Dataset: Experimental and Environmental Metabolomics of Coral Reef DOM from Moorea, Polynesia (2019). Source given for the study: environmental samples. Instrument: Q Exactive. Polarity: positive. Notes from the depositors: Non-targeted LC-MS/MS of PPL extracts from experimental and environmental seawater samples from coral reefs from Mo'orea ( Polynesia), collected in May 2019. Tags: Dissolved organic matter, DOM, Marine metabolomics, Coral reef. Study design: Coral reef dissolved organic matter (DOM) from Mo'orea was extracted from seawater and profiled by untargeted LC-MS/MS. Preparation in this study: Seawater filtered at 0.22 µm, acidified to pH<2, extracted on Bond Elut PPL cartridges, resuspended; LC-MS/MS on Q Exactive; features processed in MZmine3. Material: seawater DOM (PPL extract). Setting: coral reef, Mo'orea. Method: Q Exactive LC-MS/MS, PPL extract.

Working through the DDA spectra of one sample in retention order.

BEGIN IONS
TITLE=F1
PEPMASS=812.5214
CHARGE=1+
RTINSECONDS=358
81.0701 5 C6H9+
87.0442 21 C4H7O2+
89.0598 100 C4H9O2+
99.0805 17 C6H11O+
107.0703 2
113.0962 5 C7H13O+
131.0703 5 C6H11O3+
133.0860 69 C6H13O3+
143.1067 6 C8H15O2+
175.0964 3
177.1122 17 C8H17O4+
187.1328 3
221.1388 3
283.1751 3
327.2008 3
795.4949 3
END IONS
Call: C36H78NO18+; most likely C36H74O18 as [M+NH4]+. No structure assigned. Estimated probability 0.91.
Possible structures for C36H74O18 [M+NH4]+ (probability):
  CCC(COCCOCCOCCOCCOCCO)(COCCOCCOCCOCCOCCO)COCCOCCOCCOCCOCCO, p=30%
  CCC(COCCOCCOCCOCCO)(COCCOCCOCCOCCO)COCCOCCOCCOCCOCCOCCOCCO (in silico), p=5%
  CCC(CO)(COCCOCCOCCOCCOCCOCCOCCO)COCCOCCOCCOCCOCCOCCOCCOCCO (in silico), p=4%
  something else, p=61%

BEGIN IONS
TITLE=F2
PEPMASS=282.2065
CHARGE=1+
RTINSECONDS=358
107.0855 100 C8H11+
114.0914 87 C6H12NO+
123.1168 5 C9H15+
133.1012 4 C10H13+
151.1118 31 C10H15O+
169.1223 23 C10H17O2+
282.2064 8 C16H28NO3+ (precursor)
END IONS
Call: The ion is C16H28NO3+. Estimated probability 0.99.

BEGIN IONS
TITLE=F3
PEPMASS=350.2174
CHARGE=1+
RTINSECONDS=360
84.0445 13 C4H6NO+
96.0444 19 C5H6NO+
97.0285 2
97.0648 2
98.0600 4
99.0441 4 C5H7O2+
107.0855 2
108.0444 2
109.0284 4 C6H5O2+
126.0549 32 C6H8NO2+
135.1168 6 C10H15+
144.0655 100 C6H10NO3+
153.1273 4 C10H17O+
170.1539 2
236.1645 6 C14H22NO2+
248.1645 6 C15H22NO2+
254.1752 7 C14H24NO3+
266.1751 38 C15H24NO3+
296.1858 7 C16H26NO4+
314.1963 15 C16H28NO5+
332.2071 13 C16H30NO6+
END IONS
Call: The ion is C16H32NO7+. Estimated probability 1.00.

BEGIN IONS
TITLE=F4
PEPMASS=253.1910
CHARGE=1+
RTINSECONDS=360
81.0700 8 C6H9+
93.0699 7 C7H9+
95.0855 19 C7H11+
96.0808 41 C6H10N+
97.0648 8 C6H9O+
99.0804 9 C6H11O+
105.0699 7 C8H9+
107.0855 16 C8H11+
109.0648 24 C7H9O+
109.1012 8 C8H13+
113.0597 6 C6H9O2+
114.0914 16 C6H12NO+
119.0855 13 C9H11+
121.1012 13 C9H13+
123.0804 47 C8H11O+
125.0961 8 C8H13O+
127.0753 7 C7H11O2+
133.1012 10 C10H13+
135.1168 6 C10H15+
137.0961 8 C9H13O+
147.1169 8 C11H15+
149.0962 15 C10H13O+
157.1011 7 C12H13+
159.1169 8 C12H15+
163.0577 42
163.1118 18 C11H15O+
172.1247 16 C13H16+•
175.1118 9 C12H15O+
177.0735 26
205.1046 24
217.1226 8
217.1585 10
235.1326 11
235.1692 14
236.1646 100 C14H22NO2+
253.1917 35 C14H25N2O2+ (precursor)
END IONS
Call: The ion is C14H25N2O2+. Estimated probability 0.97.

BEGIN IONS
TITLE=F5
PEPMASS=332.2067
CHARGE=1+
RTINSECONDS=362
81.0699 4
83.0493 4
84.0445 12 C4H6NO+
85.0650 4
93.0700 6 C7H9+
95.0855 6 C7H11+
96.0444 20 C5H6NO+
97.0648 6 C6H9O+
98.0601 5 C5H8NO+
99.0440 8 C5H7O2+
107.0856 7 C8H11+
109.0285 5 C6H5O2+
109.0649 4 C7H9O+
109.1013 4 C8H13+
111.0804 4
114.0915 4 C6H12NO+
121.1011 6 C9H13+
123.0803 4
125.0962 5 C8H13O+
126.0550 34 C6H8NO2+
135.0805 4 C9H11O+
135.1169 9 C10H15+
144.0656 100 C6H10NO3+
149.0964 4 C10H13O+
153.1277 4 C10H17O+
167.1067 4 C10H15O2+
183.1018 5 C10H15O3+
219.1383 4 C14H19O2+
236.1643 4
248.1651 7 C15H22NO2+
254.1743 4 C14H24NO3+
265.1436 8 C15H21O4+
266.1753 38 C15H24NO3+
296.1859 5 C16H26NO4+
297.1680 6
314.1969 7 C16H28NO5+
END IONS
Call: The ion is C16H30NO6+. Estimated probability 1.00.

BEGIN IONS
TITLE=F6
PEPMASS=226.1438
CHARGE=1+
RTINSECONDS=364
79.0545 4 C6H7+
95.0492 14 C6H7O+
96.0808 100 C6H10N+
98.0601 3
98.0965 3
99.0443 2
99.0806 2
109.0649 3
110.0602 5 C6H8NO+
111.0441 42 C6H7O2+
112.0756 3
114.0914 9 C6H12NO+
121.1013 15 C9H13+
126.0916 2
145.1011 5 C11H13+
149.0598 16 C9H9O2+
149.0961 10 C10H13O+
154.0501 3
163.1118 9 C11H15O+
166.1224 7 C10H16NO+
167.1068 6 C10H15O2+
173.0966 2
176.1068 4 C11H14NO+
180.1378 4 C11H18NO+
190.1222 9 C12H16NO+
191.1067 40 C12H15O2+
194.0811 6
194.1176 10 C11H16NO2+
208.1332 100 C12H18NO2+
209.1173 18 C12H17O3+
226.1427 11 C12H20NO3+ (precursor)
END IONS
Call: The ion is C12H20NO3+. Estimated probability 1.00.

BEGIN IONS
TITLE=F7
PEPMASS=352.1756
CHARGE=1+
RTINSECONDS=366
95.0855 16 C7H11+
99.0441 20 C5H7O2+
101.0598 26 C5H9O2+
114.0915 44
123.0804 24 C8H11O+
131.0492 100 C9H7O+
137.0597 18 C8H9O2+
151.0754 36 C9H11O2+
153.0548 12 C8H9O3+
161.0600 74 C10H9O2+
163.0754 83 C10H11O2+
165.0912 16 C10H13O2+
169.0861 62 C9H13O3+
174.1852 15
175.0755 76 C11H11O2+
183.1019 15 C10H15O3+
185.1173 12 C10H17O3+
187.0753 36 C12H11O2+
189.0910 39 C12H13O2+
193.0862 12 C11H13O3+
211.0965 19 C11H15O4+
215.1072 25 C14H15O2+
229.1226 17 C15H17O2+
239.1070 14 C16H15O2+
243.1382 12 C16H19O2+
257.1173 91 C16H17O3+
271.1331 22 C17H19O3+
275.1278 75 C16H19O4+
289.1434 25 C17H21O4+
299.1285 16 C18H19O4+
299.1644 11
317.1384 73 C18H21O5+
317.1751 20
335.1492 61 C18H23O6+
335.1858 15
352.1749 16 C18H26NO6+ (precursor)
END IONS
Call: The ion is C18H26NO6+. Estimated probability 1.00.

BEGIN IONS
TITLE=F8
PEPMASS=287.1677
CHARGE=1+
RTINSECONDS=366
81.0700 6 C6H9+
93.0699 9 C7H9+
95.0855 11 C7H11+
97.0650 6 C6H9O+
101.0420 7 C5H9S+
105.0699 8 C8H9+
107.0855 13 C8H11+
109.0648 6 C7H9O+
109.1013 10 C8H13+
119.0856 14 C9H11+
121.1012 14 C9H13+
123.0804 6 C8H11O+
123.1170 5 C9H15+
125.0421 5 C7H9S+
125.0962 6 C8H13O+
131.0855 5 C10H11+
133.1012 18 C10H13+
135.1168 8 C10H15+
145.1012 12 C11H13+
147.1169 60 C11H15+
149.0962 5 C10H13O+
149.1328 10 C11H17+
159.1170 23 C12H15+
161.1324 7 C12H17+
163.0578 9
163.1121 5 C11H15O+
165.0735 18
173.1326 16 C13H17+
175.1483 21 C13H19+
191.0890 10 C12H15S+
201.1638 34 C15H21+
202.1716 9
219.1745 26 C15H23O+
251.1460 17 C15H23OS+
269.1571 100 C15H25O2S+
287.1679 30 C15H27O3S+ (precursor)
END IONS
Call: The ion is C15H27O3S+. Estimated probability 0.91.

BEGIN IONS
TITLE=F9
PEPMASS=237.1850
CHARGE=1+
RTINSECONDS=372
81.0701 31 C6H9+
93.0699 32 C7H9+
95.0492 34 C6H7O+
95.0856 40 C7H11+
97.0649 44 C6H9O+
105.0699 35 C8H9+
107.0855 77 C8H11+
109.0649 32 C7H9O+
109.1012 48 C8H13+
119.0855 47 C9H11+
121.1012 75 C9H13+
123.0805 38 C8H11O+
123.1168 73 C9H15+
131.0857 20
133.1013 41 C10H13+
135.0804 32 C9H11O+
135.1168 30 C10H15+
137.0961 29 C9H13O+
145.1012 30
147.1169 61 C11H15+
149.0963 28 C10H13O+
149.1326 28 C11H17+
151.1118 22 C10H15O+
159.1169 100 C12H15+
161.0963 24
161.1326 37 C12H17+
163.0754 40
163.1118 36 C11H15O+
165.1277 26 C11H17O+
177.0910 36
177.1274 67 C12H17O+
181.0860 25
201.1638 21 C15H21+
219.1384 68
219.1740 69 C15H23O+
237.1845 56 C15H25O2+ (precursor)
END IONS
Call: The ion is C15H25O2+. Estimated probability 1.00.

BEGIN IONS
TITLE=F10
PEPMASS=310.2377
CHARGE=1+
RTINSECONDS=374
98.0965 11 C6H12N+
101.0597 46 C5H9O2+
116.1070 8 C6H14NO+
134.1176 100 C6H16NO2+
177.1274 45 C12H17O+
310.2382 19 C18H32NO3+ (precursor)
END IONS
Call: C18H32NO3+; most likely C18H31NO3 as [M+H]+. No structure assigned. Class: Benzene and substituted derivatives. Estimated probability 0.95.

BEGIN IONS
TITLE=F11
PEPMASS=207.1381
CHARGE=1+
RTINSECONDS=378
91.0541 2
93.0699 3
99.0441 4
105.0699 7 C8H9+
107.0856 5 C8H11+
109.0648 3
119.0855 9 C9H11+
121.0648 5 C8H9O+
121.1012 6 C9H13+
123.0804 3
131.0855 2
133.1012 24 C10H13+
135.0804 6 C9H11O+
137.0961 6 C9H13O+
143.0856 10 C11H11+
147.0804 9 C10H11O+
147.1169 7 C11H15+
149.0962 61 C10H13O+
156.0935 5
159.0805 3
160.0883 9
161.0962 90 C11H13O+
161.1323 9 C12H17+
165.1274 6 C11H17O+
171.1169 14 C13H15+
174.1040 16 C12H14O+•
179.0638 9
179.1067 42 C11H15O2+
189.0913 3
189.1274 100 C13H17O+
207.1377 25 C13H19O2+ (precursor)
END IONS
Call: C13H19O2+; most likely C13H18O2 as [M+H]+. No structure assigned. Estimated probability 0.89.

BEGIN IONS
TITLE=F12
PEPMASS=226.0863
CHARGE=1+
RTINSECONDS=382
95.0492 2
95.0856 8
96.0808 8
113.0961 7
114.0914 16
124.1203 4
133.0285 100 C8H5O2+
191.1068 3
207.9758 7
208.0759 12 C14H10NO+
208.1324 8
226.0865 14 C14H12NO2+ (precursor)
END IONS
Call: C14H12NO2+; most likely C14H11NO2 as [M+H]+. No structure assigned. Estimated probability 0.92.

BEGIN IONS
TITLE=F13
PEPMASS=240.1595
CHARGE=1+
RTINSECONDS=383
79.0544 5 C6H7+
81.0701 5 C6H9+
96.0808 100 C6H10N+
98.0964 3
109.0648 11 C7H9O+
114.0914 25 C6H12NO+
126.0914 3
163.0754 12 C10H11O2+
204.1382 4
205.1224 10 C13H17O2+
222.1490 75 C13H20NO2+
240.1591 8 C13H22NO3+ (precursor)
END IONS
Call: The ion is C13H22NO3+. Estimated probability 1.00.

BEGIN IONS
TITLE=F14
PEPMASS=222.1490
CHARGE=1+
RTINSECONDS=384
79.0544 3 C6H7+
81.0700 4 C6H9+
95.0492 17 C6H7O+
96.0808 76 C6H10N+
97.0648 2
109.0649 11 C7H9O+
114.0914 18 C6H12NO+
121.1012 2
135.0804 2
145.1013 5 C11H13+
159.1169 9 C12H15+
163.0755 9 C10H11O2+
163.1118 20 C11H15O+
164.0791 3
176.1162 2
177.1277 2
187.1118 7 C13H15O+
204.1378 5 C13H18NO+
205.1224 33 C13H17O2+
222.1488 100 C13H20NO2+ (precursor)
END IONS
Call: The ion is C13H20NO2+. Estimated probability 0.97.

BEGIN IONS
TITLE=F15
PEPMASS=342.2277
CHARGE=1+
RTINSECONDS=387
81.0700 5 C6H9+
85.0648 3
93.0699 3
95.0856 5 C7H11+
97.1013 3
107.0855 5 C8H11+
109.0647 3
109.1011 8 C8H13+
111.0803 3
114.0914 4 C6H12NO+
119.0855 4 C9H11+
121.1009 3
123.0804 3
123.1168 9 C9H15+
125.0962 4 C8H13O+
133.1011 3
137.0961 4 C9H13O+
140.1069 12 C8H14NO+
140.1434 3
153.0910 3
154.1227 100 C9H16NO+
158.1177 4 C8H16NO2+
165.0911 4
169.0861 3
172.1332 34 C9H18NO2+
203.1433 3
219.1380 3
261.1510 5
279.1619 4
289.1467 6
289.1829 5
306.2068 8 C18H28NO3+
307.1574 11
307.1938 5
324.2169 5 C18H30NO4+
325.1678 5
END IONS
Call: C18H32NO5+; most likely C18H31NO5 as [M+H]+. No structure assigned. Estimated probability 0.89.

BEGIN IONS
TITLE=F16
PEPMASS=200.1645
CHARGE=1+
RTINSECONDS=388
79.0544 6 C6H7+
81.0700 100 C6H9+
83.0492 3
83.0856 7 C6H11+
85.0649 49 C5H9O+
91.0542 10 C7H7+
93.0699 5 C7H9+
95.0855 99 C7H11+
97.0648 8 C6H9O+
97.1012 3
99.0804 10 C6H11O+
105.0699 15 C8H9+
107.0855 6 C8H11+
119.0855 14 C9H11+
121.1011 12 C9H13+
123.0805 3
123.1168 15 C9H15+
127.0754 2
135.1168 3
137.1325 10 C10H17+
147.1168 54 C11H15+
165.1274 38 C11H17O+
182.1538 2
183.1380 21 C11H19O2+
200.1646 10 C11H22NO2+ (precursor)
END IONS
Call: The ion is C11H22NO2+. Estimated probability 0.96.

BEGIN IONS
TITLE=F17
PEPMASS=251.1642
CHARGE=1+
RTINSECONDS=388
85.0648 26 C5H9O+
93.0699 44 C7H9+
95.0855 33 C7H11+
97.0649 25 C6H9O+
99.0441 45 C5H7O2+
105.0699 30 C8H9+
107.0855 45 C8H11+
109.0648 65 C7H9O+
109.1012 28 C8H13+
119.0856 31 C9H11+
121.1012 33 C9H13+
123.0804 61 C8H11O+
125.0961 39 C8H13O+
131.0856 28 C10H11+
133.1012 60 C10H13+
135.0804 31 C9H11O+
137.0960 27 C9H13O+
145.1011 38 C11H13+
147.1169 33 C11H15+
149.0962 36 C10H13O+
151.1118 34 C10H15O+
157.1012 30 C12H13+
159.1168 24 C12H15+
161.0962 38 C11H13O+
163.1117 41 C11H15O+
173.1327 46 C13H17+
175.1118 56 C12H15O+
179.1068 31 C11H15O2+
187.1480 26 C14H19+
191.1066 32 C12H15O2+
191.1430 48 C13H19O+
195.1016 63 C11H15O3+
215.1432 43 C15H19O+
233.1179 35
233.1536 100 C15H21O2+
251.1650 73 C15H23O3+ (precursor)
END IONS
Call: C15H23O3+; most likely C15H22O3 as [M+H]+. No structure assigned. Estimated probability 0.86.

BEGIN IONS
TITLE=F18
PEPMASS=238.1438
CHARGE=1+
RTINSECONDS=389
96.0808 3
133.1012 13 C10H13+
175.1118 100 C12H15O+
206.1175 2
220.1349 3
221.1173 11 C13H17O3+
238.1425 4 C13H20NO3+ (precursor)
END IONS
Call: The ion is C13H20NO3+. Estimated probability 1.00.
